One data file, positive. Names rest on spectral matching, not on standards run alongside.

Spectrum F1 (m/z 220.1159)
| 57.0684 | 665 | [C4H9+];
| 58.0638 | 219 |;
| 59.0480 | 217 | [C3H7O+];
| 67.0545 | 422 | [C5H7+];
| 69.0698 | 366 | [C5H9+];
| 73.0281 | 423 | [C3H5O2+];
| 90.0538 | 1000 | [C3H8NO2+];
| 98.0218 | 396 | [C4H4NO2+];
| 103.0760 | 212 |;
| 124.0730 | 406 |;
| 153.0017 | 212 |;
| 181.9606 | 217 |;
| 184.0947 | 630 | [C9H14NO3+ (loss of 2 H2O)];
| 204.9369 | 212 |
Annotation?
C9H17NO5, [M+H]+: pantothenic acid or an isomer (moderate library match). CC(C)(CO)C(O)C(=O)NCCC(=O)O. tR 3.3 min.

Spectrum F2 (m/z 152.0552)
| 56.9639 | 268 |;
| 80.0120 | 110 |;
| 81.9460 | 105 |;
| 94.9960 | 196 |;
| 110.0332 | 782 | [C4H4N3O+ (loss of CH2N2)];
| 111.0365 | 107 |;
| 113.0056 | 104 |;
| 118.9637 | 120 |;
| 131.0475 | 104 |;
| 134.0139 | 110 |;
| 134.0478 | 108 |;
| 135.0285 | 1000 | [C5H3N4O+ (loss of NH3)];
| 136.0311 | 210 |;
| 136.8962 | 196 |
Best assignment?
The ion is C5H6N5O+. (p = 1.00). tR 2.3 min.

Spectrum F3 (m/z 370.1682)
| 69.0337 | 250 | [C4H5O+];
| 85.0273 | 1000 | [C4H5O2+];
| 97.0267 | 259 | [C5H5O2+];
| 99.0418 | 233 |;
| 103.0377 | 594 | [C4H7O3+];
| 104.0413 | 260 |;
| 109.0293 | 128 |;
| 127.0372 | 933 | [C6H7O3+];
| 132.0650 | 138 | [C5H10NO3+];
| 145.0474 | 300 | [C6H9O4+];
| 164.9879 | 127 |;
| 271.0797 | 137 | [C12H15O7+ (loss of C2H13NO3)];
| 294.8185 | 126 |;
| 331.0684 | 126 |
What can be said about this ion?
The ion is C14H28NO10+. (p = 0.98). tR 5.1 min.

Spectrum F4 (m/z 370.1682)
| 69.0322 | 142 | [C4H5O+];
| 73.0270 | 71 | [C3H5O2+];
| 81.0322 | 68 | [C5H5O+];
| 85.0283 | 497 | [C4H5O2+];
| 97.0267 | 135 | [C5H5O2+];
| 99.0441 | 226 | [C5H7O2+];
| 103.0376 | 1000 | [C4H7O3+];
| 127.0381 | 637 | [C6H7O3+];
| 145.0484 | 600 | [C6H9O4+];
| 163.0582 | 241 | [C6H11O5+];
| 164.0645 | 69 |;
| 229.0353 | 143 |;
| 238.9764 | 68 |;
| 247.0567 | 71 |
Best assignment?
Ion C14H28NO10+, likely [M+NH4]+ of C14H24O10; structure open. Class: Saccharolipids. (p = 0.95). tR 5.0 min.
Structure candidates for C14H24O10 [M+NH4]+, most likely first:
CCOC1OC(COC(=O)CC(C)(O)CC(=O)O)C(O)C(O)C1O: 23%
CCOC1OC(CO)C(OC(=O)CC(C)(O)CC(=O)O)C(O)C1O: 7%
none of these: 70%

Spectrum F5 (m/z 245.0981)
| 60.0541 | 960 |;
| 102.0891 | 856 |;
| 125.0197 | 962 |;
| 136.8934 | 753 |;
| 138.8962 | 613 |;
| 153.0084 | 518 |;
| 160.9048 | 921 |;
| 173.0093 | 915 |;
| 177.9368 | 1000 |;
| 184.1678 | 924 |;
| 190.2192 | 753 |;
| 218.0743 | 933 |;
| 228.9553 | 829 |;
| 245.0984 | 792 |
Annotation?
Unknown. tR 2.6 min.

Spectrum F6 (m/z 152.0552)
| 53.0120 | 263 | [C2HN2+ (loss of C3H5N3O)];
| 55.0278 | 1000 | [C2H3N2+ (loss of C3H3N3O)];
| 55.0596 | 45 |;
| 56.9636 | 208 |;
| 65.0110 | 140 |;
| 65.0379 | 321 |;
| 66.0161 | 175 |;
| 68.0235 | 158 |;
| 69.0167 | 158 |;
| 80.0247 | 160 |;
| 82.0392 | 162 | [C3H4N3+ (loss of C2H2N2O)];
| 93.0076 | 153 | [C4HN2O+ (loss of CH5N3)];
| 93.1208 | 20 |;
| 110.0320 | 160 |
What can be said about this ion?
The ion is C5H6N5O+. (p = 0.93). tR 2.5 min.

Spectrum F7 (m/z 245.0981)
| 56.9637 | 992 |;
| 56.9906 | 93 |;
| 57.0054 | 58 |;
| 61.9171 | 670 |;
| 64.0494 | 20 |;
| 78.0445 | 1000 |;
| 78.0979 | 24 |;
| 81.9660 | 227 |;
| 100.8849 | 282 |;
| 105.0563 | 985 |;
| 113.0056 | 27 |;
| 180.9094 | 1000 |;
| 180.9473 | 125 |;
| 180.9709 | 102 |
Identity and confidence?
Unknown. tR 2.5 min.

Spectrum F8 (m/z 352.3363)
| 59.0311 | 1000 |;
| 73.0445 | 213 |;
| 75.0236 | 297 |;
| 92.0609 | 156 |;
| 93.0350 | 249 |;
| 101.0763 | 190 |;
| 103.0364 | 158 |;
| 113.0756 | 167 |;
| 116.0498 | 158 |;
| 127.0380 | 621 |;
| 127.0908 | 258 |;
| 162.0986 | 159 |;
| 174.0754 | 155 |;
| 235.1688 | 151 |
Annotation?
No annotation. tR 2.9 min.

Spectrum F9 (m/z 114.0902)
| 51.0229 | 485 | [C4H3+ (loss of C2H9NO)];
| 51.0524 | 55 |;
| 55.0538 | 1000 | [C4H7+ (loss of C2H5NO)];
| 55.0854 | 50 |;
| 55.9328 | 323 |;
| 71.9267 | 215 |
Annotation?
The ion is C6H12NO+. (p = 0.91). tR 5.8 min.

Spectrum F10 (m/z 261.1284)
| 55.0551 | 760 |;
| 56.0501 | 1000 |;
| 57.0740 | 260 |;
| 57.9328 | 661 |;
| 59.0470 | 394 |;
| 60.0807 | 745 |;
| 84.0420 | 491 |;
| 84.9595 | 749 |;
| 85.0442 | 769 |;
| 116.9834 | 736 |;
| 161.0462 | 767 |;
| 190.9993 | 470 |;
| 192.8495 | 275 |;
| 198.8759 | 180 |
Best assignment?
No confident match or formula. tR 4.6 min.

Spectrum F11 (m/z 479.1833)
| 109.0259 | 183 |;
| 126.0530 | 337 | [C6H8NO2+];
| 127.0412 | 202 | [C9H5N+•];
| 138.0536 | 1000 | [C7H8NO2+];
| 139.0532 | 189 | [C11H7+];
| 168.0647 | 386 | [C8H10NO3+];
| 169.0664 | 184 |;
| 186.0748 | 754 | [C8H12NO4+];
| 187.0763 | 182 |;
| 204.0858 | 677 | [C8H14NO5+];
| 205.0882 | 190 |;
| 295.1898 | 193 | [C17H27O4+];
| 337.0859 | 186 | [C11H17N2O10+];
| 408.1927 | 183 |
Identity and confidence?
The ion is C19H31N2O12+. (p = 0.98). tR 3.1 min.
Structure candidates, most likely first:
(NAG)(NAM)-None, CC(=O)NC1C(OC2C(CO)OC(O)C(NC(C)=O)C2OC(C)C(=O)O)OC(CO)C(O)C1O as [M+H-H2O]+: 8%
(NAG)(anNAM)-None, CC(=O)NC1C(OC2C3COC(O3)C(NC(C)=O)C2OC(C)C(=O)O)OC(CO)C(O)C1O as [M+H]+: 3%
none of these: 89%

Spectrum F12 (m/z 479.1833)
| 60.0431 | 70 | [C2H6NO+];
| 81.0333 | 32 |;
| 84.0430 | 72 | [C4H6NO+];
| 96.0446 | 123 | [C5H6NO+];
| 98.0582 | 126 | [C5H8NO+];
| 109.0275 | 30 |;
| 114.0518 | 43 |;
| 126.0532 | 218 | [C6H8NO2+];
| 138.0535 | 1000 | [C7H8NO2+];
| 138.1026 | 53 |;
| 139.0548 | 86 |;
| 144.0629 | 221 |;
| 168.0643 | 31 |;
| 243.0285 | 32 |
Identity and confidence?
The ion is C19H31N2O12+. (p = 1.00). tR 2.8 min.

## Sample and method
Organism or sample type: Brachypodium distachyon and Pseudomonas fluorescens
Instrument: 6520 Quadrupole Time-of-Flight LC/MS
Preparation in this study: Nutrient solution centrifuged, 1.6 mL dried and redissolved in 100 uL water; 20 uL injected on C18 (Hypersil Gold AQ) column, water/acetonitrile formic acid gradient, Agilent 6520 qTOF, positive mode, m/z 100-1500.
This injection: strain: Bd21 and SBW25; material: plant growth solution
Dataset: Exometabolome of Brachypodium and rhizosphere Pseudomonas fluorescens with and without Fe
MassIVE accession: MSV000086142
